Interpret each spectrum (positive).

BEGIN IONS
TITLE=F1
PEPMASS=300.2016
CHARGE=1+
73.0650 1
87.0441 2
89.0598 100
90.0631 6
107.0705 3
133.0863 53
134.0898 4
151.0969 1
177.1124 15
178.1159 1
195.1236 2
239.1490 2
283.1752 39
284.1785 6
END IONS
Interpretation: C12H26O7, seen as [M+NH4]+; assigned to Hexaethylene glycol, OCCOCCOCCOCCOCCOCCO. Class: Organooxygen compounds. (p = 0.94). It comes off at 88 s.
Peaks: m/z 89.0598 C4H9O2+; m/z 133.0863 C6H13O3+; m/z 283.1752 C12H27O7+
Possible structures for C12H26O7 [M+NH4]+ (probability): Hexaethylene glycol, OCCOCCOCCOCCOCCOCCO: 0.94; other: 0.06

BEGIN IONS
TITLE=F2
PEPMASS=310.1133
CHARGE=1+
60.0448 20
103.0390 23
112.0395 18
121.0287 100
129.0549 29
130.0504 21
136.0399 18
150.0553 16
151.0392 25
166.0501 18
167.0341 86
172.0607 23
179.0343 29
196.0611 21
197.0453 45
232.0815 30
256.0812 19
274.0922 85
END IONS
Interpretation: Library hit: N-acetylneuraminate; C11H19NO9; [M+H]+; OC(C(O)CO)C1OC(O)(C(=O)O)CC(O)C1N=C(C)O. Ambiguous: Aceneuramic acid (CC(=O)NC(C(O)CC(=O)C(=O)O)C(O)C(O)C(O)CO) fits too. It comes off at 91 s.
Peaks: m/z 60.0448 C2H6NO+; m/z 103.0390 C4H7O3+; m/z 112.0395 C5H6NO2+; m/z 121.0287 C7H5O2+; m/z 130.0504 C5H8NO3+; m/z 136.0399 C7H6NO2+; m/z 150.0553 C8H8NO2+; m/z 151.0392 C8H7O3+; m/z 166.0501 C8H8NO3+; m/z 167.0341 C8H7O4+; m/z 172.0607 C7H10NO4+; m/z 179.0343 C9H7O4+; m/z 196.0611 C9H10NO4+; m/z 197.0453 C9H9O5+; m/z 232.0815 C9H14NO6+; m/z 256.0812 C11H14NO6+; m/z 274.0922 C11H16NO7+

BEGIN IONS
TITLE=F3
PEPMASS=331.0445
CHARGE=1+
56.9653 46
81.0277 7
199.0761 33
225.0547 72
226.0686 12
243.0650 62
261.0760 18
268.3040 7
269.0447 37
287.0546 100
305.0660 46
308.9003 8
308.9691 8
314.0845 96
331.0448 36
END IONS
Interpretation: Unassigned. It comes off at 92 s.

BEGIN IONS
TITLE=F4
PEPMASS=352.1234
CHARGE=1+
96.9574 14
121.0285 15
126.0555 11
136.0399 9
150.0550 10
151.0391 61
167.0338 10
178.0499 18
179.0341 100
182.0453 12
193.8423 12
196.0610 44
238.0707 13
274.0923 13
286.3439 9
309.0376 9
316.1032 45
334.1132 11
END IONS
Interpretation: The ion is C13H22NO10+. (p = 1.00). It comes off at 93 s.
Peaks: m/z 121.0285 C7H5O2+; m/z 126.0555 C6H8NO2+; m/z 136.0399 C7H6NO2+; m/z 150.0550 C8H8NO2+; m/z 151.0391 C8H7O3+; m/z 167.0338 C8H7O4+; m/z 178.0499 C9H8NO3+; m/z 179.0341 C9H7O4+; m/z 182.0453 C8H8NO4+; m/z 238.0707 C11H12NO5+; m/z 274.0923 C11H16NO7+; m/z 316.1032 C13H18NO8+; m/z 334.1132 C13H20NO9+

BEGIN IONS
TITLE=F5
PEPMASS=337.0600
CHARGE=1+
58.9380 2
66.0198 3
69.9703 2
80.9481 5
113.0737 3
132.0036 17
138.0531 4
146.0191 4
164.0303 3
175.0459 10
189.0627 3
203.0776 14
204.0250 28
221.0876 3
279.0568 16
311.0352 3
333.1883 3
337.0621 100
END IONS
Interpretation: Unassigned. It comes off at 95 s.

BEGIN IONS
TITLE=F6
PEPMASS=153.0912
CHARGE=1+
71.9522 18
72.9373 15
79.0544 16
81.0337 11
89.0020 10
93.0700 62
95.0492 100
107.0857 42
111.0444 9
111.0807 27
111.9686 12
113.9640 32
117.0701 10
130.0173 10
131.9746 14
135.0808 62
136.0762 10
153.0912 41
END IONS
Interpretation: The ion is C9H13O2+. (p = 1.00). It comes off at 96 s.
Peaks: m/z 79.0544 C6H7+; m/z 81.0337 C5H5O+; m/z 93.0700 C7H9+; m/z 95.0492 C6H7O+; m/z 107.0857 C8H11+; m/z 111.0444 C6H7O2+; m/z 111.0807 C7H11O+; m/z 117.0701 C9H9+; m/z 135.0808 C9H11O+; m/z 153.0912 precursor

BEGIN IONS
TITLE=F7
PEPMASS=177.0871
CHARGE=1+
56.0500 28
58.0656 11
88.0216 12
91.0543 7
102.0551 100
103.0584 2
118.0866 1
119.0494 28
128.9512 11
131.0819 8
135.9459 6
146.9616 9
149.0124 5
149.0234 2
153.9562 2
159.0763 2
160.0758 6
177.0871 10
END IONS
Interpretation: Ion C6H13N2O4+, likely [M+H]+ of C6H12N2O4; structure open. (p = 0.97). It comes off at 98 s.
Peaks: m/z 56.0500 C3H6N+; m/z 58.0656 C3H8N+; m/z 102.0551 C4H8NO2+; m/z 131.0819 C5H11N2O2+; m/z 177.0871 precursor
Possible structures for C6H12N2O4 [M+H]+ (probability): Ethylenediaminediacetic acid, O=C(O)CNCCNCC(=O)O: 0.45; 2-amino-3-(carboxymethylamino)butanoic acid, CC(NCC(=O)O)C(N)C(=O)O: 0.25; 2-amino-4-(2-aminoacetyl)oxybutanoic acid, NCC(=O)OCCC(N)C(=O)O: 0.06; other: 0.24

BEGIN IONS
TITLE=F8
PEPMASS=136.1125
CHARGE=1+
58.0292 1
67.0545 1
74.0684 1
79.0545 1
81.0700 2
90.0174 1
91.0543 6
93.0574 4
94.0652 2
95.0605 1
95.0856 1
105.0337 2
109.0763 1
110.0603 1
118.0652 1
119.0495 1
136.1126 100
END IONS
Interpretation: The ion is C9H14N+. (p = 1.00). It comes off at 102 s.
Peaks: m/z 67.0545 C5H7+; m/z 79.0545 C6H7+; m/z 81.0700 C6H9+; m/z 91.0543 C7H7+; m/z 93.0574 C6H7N+•; m/z 94.0652 C6H8N+; m/z 95.0856 C7H11+; m/z 136.1126 precursor

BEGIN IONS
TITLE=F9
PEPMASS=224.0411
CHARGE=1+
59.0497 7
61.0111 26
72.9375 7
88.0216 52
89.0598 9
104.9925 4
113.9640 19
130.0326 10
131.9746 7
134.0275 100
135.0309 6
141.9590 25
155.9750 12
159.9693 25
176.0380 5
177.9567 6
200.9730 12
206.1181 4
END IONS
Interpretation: Ion C7H14NO3S2+, likely [M+H]+ of C7H13NO3S2; structure open. (p = 0.96). It comes off at 103 s.
Peaks: m/z 59.0497 C3H7O+; m/z 61.0111 C2H5S+; m/z 88.0216 C3H6NS+; m/z 89.0598 C4H9O2+; m/z 113.9640 C3NO2S+; m/z 130.0326 C5H8NOS+; m/z 131.9746 C3H2NO3S+; m/z 134.0275 C4H8NO2S+; m/z 176.0380 C6H10NO3S+
Possible structures for C7H13NO3S2 [M+H]+ (probability): 2-acetamido-3-(methylsulfanylmethylsulfanyl)propanoic acid, CSCSCC(NC(C)=O)C(=O)O: 0.41; 2-acetamido-4-(methyldisulfanyl)butanoic acid, CSSCCC(NC(C)=O)C(=O)O: 0.04; other: 0.55

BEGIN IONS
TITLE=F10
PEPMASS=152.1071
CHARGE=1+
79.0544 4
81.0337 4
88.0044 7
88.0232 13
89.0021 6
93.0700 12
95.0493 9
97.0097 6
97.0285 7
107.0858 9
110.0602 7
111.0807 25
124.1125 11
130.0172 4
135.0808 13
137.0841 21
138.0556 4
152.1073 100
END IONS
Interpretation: The ion is C9H14NO+. (p = 0.93). It comes off at 106 s.
Peaks: m/z 79.0544 C6H7+; m/z 81.0337 C5H5O+; m/z 93.0700 C7H9+; m/z 95.0493 C6H7O+; m/z 107.0858 C8H11+; m/z 110.0602 C6H8NO+; m/z 111.0807 C7H11O+; m/z 124.1125 C8H14N+; m/z 135.0808 C9H11O+; m/z 137.0841 C8H11NO+•; m/z 152.1073 precursor

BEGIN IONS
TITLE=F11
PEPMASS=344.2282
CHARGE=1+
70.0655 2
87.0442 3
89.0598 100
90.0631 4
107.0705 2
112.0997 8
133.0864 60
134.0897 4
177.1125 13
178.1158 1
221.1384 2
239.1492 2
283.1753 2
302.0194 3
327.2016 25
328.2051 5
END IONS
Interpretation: C14H30O8, seen as [M+NH4]+; assigned to heptaethylene glycol, OCCOCCOCCOCCOCCOCCOCCO. (p = 0.96). It comes off at 107 s.
Peaks: m/z 89.0598 C4H9O2+; m/z 133.0864 C6H13O3+; m/z 177.1125 C8H17O4+; m/z 327.2016 C14H31O8+
Possible structures for C14H30O8 [M+NH4]+ (probability): heptaethylene glycol, OCCOCCOCCOCCOCCOCCOCCO: 0.96; other: 0.04

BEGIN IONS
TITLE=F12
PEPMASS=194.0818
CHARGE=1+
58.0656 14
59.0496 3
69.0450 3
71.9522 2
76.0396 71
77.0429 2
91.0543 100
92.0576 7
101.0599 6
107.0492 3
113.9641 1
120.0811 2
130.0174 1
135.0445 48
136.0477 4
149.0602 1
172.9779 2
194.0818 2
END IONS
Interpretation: C10H11NO3, seen as [M+H]+; assigned to Phenylacetylglycine, O=C(O)CNC(=O)Cc1ccccc1. (p = 0.92). It comes off at 109 s.
Peaks: m/z 58.0656 C3H8N+; m/z 76.0396 C2H6NO2+; m/z 91.0543 C7H7+ benzyl/tropylium; m/z 101.0599 C5H9O2+; m/z 135.0445 C8H7O2+; m/z 194.0818 precursor
Possible structures for C10H11NO3 [M+H]+ (probability): Phenylacetylglycine, O=C(O)CNC(=O)Cc1ccccc1: 0.92; other: 0.08

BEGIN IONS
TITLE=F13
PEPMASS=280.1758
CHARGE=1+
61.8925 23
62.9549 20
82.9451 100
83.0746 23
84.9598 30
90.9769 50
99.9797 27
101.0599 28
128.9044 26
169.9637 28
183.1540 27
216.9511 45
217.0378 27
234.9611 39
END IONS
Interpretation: Unassigned. It comes off at 112 s.

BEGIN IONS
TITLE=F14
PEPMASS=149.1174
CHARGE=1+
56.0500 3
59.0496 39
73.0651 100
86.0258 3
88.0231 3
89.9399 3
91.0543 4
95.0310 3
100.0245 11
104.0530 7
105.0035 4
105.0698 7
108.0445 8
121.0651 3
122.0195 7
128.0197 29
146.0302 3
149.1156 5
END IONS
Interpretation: Ion C7H17O3+, likely [M+H]+ of C7H16O3; structure open. Class: Organooxygen compounds. (p = 0.96). It comes off at 113 s.
Peaks: m/z 59.0496 C3H7O+; m/z 73.0651 C4H9O+

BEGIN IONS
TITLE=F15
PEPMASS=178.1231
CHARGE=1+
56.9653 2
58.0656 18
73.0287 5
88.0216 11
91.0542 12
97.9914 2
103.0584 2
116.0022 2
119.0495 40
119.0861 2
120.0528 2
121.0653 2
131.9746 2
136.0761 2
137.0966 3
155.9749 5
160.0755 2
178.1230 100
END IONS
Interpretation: The ion is C11H16NO+. (p = 0.99). It comes off at 116 s.
Peaks: m/z 58.0656 C3H8N+; m/z 91.0542 C7H7+; m/z 119.0495 C8H7O+; m/z 119.0861 C9H11+; m/z 121.0653 C8H9O+; m/z 136.0761 C8H10NO+; m/z 137.0966 C9H13O+; m/z 178.1230 precursor
Possible structures for C11H16NO [M]+ (probability): (2-formylphenyl)methyl-trimethylazanium, C[N+](C)(C)Cc1ccccc1C=O: 0.19; [(E)-2-(4-hydroxyphenyl)ethenyl]-trimethylazanium, C[N+](C)(C)C=Cc1ccc(O)cc1: 0.09; (3-formylphenyl)methyl-trimethylazanium, C[N+](C)(C)Cc1cccc(C=O)c1: 0.05; trimethyl(phenacyl)azanium, C[N+](C)(C)CC(=O)c1ccccc1: 0.04; other: 0.63

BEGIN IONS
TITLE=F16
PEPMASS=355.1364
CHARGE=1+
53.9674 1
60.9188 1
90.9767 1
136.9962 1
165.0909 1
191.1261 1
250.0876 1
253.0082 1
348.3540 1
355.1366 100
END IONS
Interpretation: No annotation. It comes off at 117 s.

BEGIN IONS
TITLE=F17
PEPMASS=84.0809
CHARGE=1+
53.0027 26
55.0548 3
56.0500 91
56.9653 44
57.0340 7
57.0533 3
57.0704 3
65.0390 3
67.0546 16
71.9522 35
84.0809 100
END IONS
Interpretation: The ion is C5H10N+. (p = 0.99). It comes off at 122 s.
Peaks: m/z 56.0500 C3H6N+; m/z 67.0546 C5H7+; m/z 84.0809 precursor
Possible structures for C5H11NO [M+H-H2O]+ (probability): N-Butylformamide, CCCCNC=O: 0.09; Pentanamide, CCCCC(N)=O: 0.05; N-Isobutylformamide, CC(C)CNC=O: 0.03; Diethylformamide, CCN(C=O)CC: 0.03; other: 0.80

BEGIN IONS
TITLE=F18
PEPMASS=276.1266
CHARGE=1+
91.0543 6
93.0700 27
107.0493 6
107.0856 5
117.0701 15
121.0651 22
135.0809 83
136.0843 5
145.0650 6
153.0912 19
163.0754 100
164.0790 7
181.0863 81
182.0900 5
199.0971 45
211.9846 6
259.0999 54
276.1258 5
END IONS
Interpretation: The ion is C12H22NO4S+. (p = 0.99). It comes off at 124 s.
Peaks: m/z 91.0543 C7H7+; m/z 93.0700 C7H9+; m/z 107.0493 C7H7O+; m/z 107.0856 C8H11+; m/z 117.0701 C9H9+; m/z 121.0651 C8H9O+; m/z 135.0809 C9H11O+; m/z 145.0650 C10H9O+; m/z 153.0912 C9H13O2+; m/z 163.0754 C10H11O2+; m/z 181.0863 C10H13O3+; m/z 199.0971 C10H15O4+; m/z 259.0999 C12H19O4S+; m/z 276.1258 precursor

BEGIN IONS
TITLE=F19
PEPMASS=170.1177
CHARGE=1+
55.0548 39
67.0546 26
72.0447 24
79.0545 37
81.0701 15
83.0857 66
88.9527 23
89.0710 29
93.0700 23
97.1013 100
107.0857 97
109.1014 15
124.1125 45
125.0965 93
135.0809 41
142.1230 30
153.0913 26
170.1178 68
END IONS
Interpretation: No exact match. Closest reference: Azelaic acid, O=C(O)CCCCCCCC(=O)O ([M+H-H2O]+ 171.1016), shifted by -0.9840 (+HN -O). That gives C9H16NO2+. Likely change: O replaced by NH (such as acid to amide). The link is tentative. It comes off at 125 s.
Peaks: m/z 55.0548 C4H7+; m/z 67.0546 C5H7+; m/z 72.0447 C3H6NO+; m/z 79.0545 C6H7+; m/z 81.0701 C6H9+; m/z 83.0857 C6H11+; m/z 93.0700 C7H9+; m/z 97.1013 C7H13+; m/z 107.0857 C8H11+; m/z 124.1125 C8H14N+; m/z 125.0965 C8H13O+; m/z 135.0809 C9H11O+; m/z 153.0913 C9H13O2+; m/z 170.1178 precursor

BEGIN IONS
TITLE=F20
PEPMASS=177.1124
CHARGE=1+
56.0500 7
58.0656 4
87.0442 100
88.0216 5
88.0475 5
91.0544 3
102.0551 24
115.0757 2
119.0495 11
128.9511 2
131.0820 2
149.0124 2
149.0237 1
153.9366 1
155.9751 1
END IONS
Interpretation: Ion C8H17O4+, likely [M+H]+ of C8H16O4; structure open. (p = 0.92). It comes off at 126 s.
Peaks: m/z 87.0442 C4H7O2+
Possible structures for C8H16O4 [M+H]+ (probability): 2-(2-ethoxyethoxy)ethyl acetate, CCOCCOCCOC(C)=O: 0.14; other: 0.86

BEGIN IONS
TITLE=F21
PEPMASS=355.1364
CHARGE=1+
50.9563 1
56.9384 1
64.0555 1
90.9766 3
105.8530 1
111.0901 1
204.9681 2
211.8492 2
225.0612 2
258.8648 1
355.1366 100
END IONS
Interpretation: No confident match or formula. It comes off at 129 s.

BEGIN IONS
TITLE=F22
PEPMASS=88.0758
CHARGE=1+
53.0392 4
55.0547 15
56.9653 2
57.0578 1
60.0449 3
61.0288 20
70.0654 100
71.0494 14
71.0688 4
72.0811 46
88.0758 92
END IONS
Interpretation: Ion C4H10NO+, likely [M+H]+ of C4H9NO; structure open. (p = 0.94). It comes off at 129 s.
Peaks: m/z 53.0392 C4H5+; m/z 70.0654 C4H8N+; m/z 71.0494 C4H7O+; m/z 88.0758 precursor
Possible structures for C4H9NO [M+H]+ (probability): Isobutyramide, CC(C)C(N)=O: 0.39; 3-aminobutan-2-one, CC(=O)C(C)N: 0.05; other: 0.56

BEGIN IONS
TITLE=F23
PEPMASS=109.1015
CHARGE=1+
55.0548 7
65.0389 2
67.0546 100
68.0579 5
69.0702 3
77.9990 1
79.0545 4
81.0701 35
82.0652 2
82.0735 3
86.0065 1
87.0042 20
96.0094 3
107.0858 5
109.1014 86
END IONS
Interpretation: The ion is C8H13+. (p = 1.00). It comes off at 132 s.
Peaks: m/z 55.0548 C4H7+; m/z 67.0546 C5H7+; m/z 81.0701 C6H9+; m/z 109.1014 precursor

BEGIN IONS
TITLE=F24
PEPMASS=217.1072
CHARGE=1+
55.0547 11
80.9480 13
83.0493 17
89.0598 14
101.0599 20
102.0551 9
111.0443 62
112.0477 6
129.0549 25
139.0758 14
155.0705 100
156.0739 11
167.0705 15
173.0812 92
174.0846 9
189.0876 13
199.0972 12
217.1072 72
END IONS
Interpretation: The ion is C10H17O5+. (p = 0.99). It comes off at 136 s.
Peaks: m/z 55.0547 C4H7+; m/z 83.0493 C5H7O+; m/z 89.0598 C4H9O2+; m/z 101.0599 C5H9O2+; m/z 111.0443 C6H7O2+; m/z 129.0549 C6H9O3+; m/z 139.0758 C8H11O2+; m/z 155.0705 C8H11O3+; m/z 167.0705 C9H11O3+; m/z 173.0812 C8H13O4+; m/z 199.0972 C10H15O4+; m/z 217.1072 precursor

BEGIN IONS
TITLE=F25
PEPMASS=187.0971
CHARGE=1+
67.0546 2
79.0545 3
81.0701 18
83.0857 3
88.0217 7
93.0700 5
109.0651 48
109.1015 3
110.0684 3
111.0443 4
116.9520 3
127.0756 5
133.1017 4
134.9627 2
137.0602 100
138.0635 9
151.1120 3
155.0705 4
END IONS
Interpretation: Ion C9H15O4+, likely [M+H]+ of C9H14O4; structure open. (p = 0.95). It comes off at 137 s.
Peaks: m/z 81.0701 C6H9+; m/z 93.0700 C7H9+; m/z 109.0651 C7H9O+; m/z 127.0756 C7H11O2+; m/z 137.0602 C8H9O2+

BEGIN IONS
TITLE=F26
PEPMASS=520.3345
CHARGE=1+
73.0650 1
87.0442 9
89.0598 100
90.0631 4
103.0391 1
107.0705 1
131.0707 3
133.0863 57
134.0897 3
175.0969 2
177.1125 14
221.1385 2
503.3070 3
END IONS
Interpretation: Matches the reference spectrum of undecaethylene glycol. Formula C22H46O12, ion [M+NH4]+, structure OCCOCCOCCOCCOCCOCCOCCOCCOCCOCCOCCO. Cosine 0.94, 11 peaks. It comes off at 137 s.
Peaks: m/z 73.0650 C4H9O+; m/z 87.0442 C4H7O2+; m/z 89.0598 C4H9O2+; m/z 131.0707 C6H11O3+; m/z 133.0863 C6H13O3+; m/z 175.0969 C8H15O4+; m/z 177.1125 C8H17O4+; m/z 221.1385 C10H21O5+; m/z 503.3070 C22H47O12+

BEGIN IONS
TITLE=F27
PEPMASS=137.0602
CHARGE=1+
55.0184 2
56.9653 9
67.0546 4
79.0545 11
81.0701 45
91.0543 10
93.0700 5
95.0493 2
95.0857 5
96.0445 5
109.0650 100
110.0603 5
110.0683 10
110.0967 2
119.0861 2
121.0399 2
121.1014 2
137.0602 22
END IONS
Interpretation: The ion is C8H9O2+. (p = 1.00). It comes off at 137 s.
Peaks: m/z 67.0546 C5H7+; m/z 79.0545 C6H7+; m/z 81.0701 C6H9+; m/z 91.0543 C7H7+; m/z 93.0700 C7H9+; m/z 109.0650 C7H9O+; m/z 137.0602 precursor

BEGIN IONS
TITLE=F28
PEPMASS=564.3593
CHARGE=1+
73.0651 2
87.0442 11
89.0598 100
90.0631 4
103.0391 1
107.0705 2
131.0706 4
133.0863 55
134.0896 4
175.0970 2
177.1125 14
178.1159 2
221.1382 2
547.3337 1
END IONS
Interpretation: C24H50O13, seen as [M+NH4]+. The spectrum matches dodecaethylene glycol, OCCOCCOCCOCCOCCOCCOCCOCCOCCOCCOCCOCCO (MSI level 2). No standard was run, so an isomer is possible. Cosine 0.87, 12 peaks. It comes off at 142 s.
Peaks: m/z 73.0651 C4H9O+; m/z 87.0442 C4H7O2+; m/z 89.0598 C4H9O2+; m/z 131.0706 C6H11O3+; m/z 133.0863 C6H13O3+; m/z 175.0970 C8H15O4+; m/z 177.1125 C8H17O4+; m/z 221.1382 C10H21O5+; m/z 547.3337 C24H51O13+

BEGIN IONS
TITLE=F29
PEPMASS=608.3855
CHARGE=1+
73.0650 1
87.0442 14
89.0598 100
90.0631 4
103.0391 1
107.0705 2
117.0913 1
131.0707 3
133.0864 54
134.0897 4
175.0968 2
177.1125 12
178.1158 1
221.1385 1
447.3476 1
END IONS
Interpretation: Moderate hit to HO-PEG13-OH, OCCOCCOCCOCCOCCOCCOCCOCCOCCOCCOCCOCCOCCO; C26H54O14 as [M+NH4]+. The formula is firmer than the structure. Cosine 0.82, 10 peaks. It comes off at 146 s.
Peaks: m/z 73.0650 C4H9O+; m/z 87.0442 C4H7O2+; m/z 89.0598 C4H9O2+; m/z 117.0913 C6H13O2+; m/z 133.0864 C6H13O3+; m/z 177.1125 C8H17O4+; m/z 221.1385 C10H21O5+

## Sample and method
Organism or sample type: Mus musculus
Instrument: Q Exactive
Run details: time: 10 weeks; material: blood plasma
Study: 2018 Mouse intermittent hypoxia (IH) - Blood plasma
Tags: intermittent hypoxia, Blood plasma
Accession: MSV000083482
